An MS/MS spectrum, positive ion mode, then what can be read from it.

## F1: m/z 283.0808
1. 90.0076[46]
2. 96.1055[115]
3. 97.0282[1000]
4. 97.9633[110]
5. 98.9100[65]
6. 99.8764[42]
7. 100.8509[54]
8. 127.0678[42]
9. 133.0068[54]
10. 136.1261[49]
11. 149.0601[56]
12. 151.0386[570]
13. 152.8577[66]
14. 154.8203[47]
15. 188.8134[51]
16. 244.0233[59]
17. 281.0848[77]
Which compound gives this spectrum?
Ion formula C13H15O7+; adduct and structure open. This ion alone may not settle the call. Estimated probability 0.92. It comes off at 452 s.

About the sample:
Listed for the study as a whole: Aspergillaceae sp., Meruliaceae sp.
MS platform: Q Exactive Plus
Sample: material: unwetted wood shavings; extract: 50/50 methanol/water
Data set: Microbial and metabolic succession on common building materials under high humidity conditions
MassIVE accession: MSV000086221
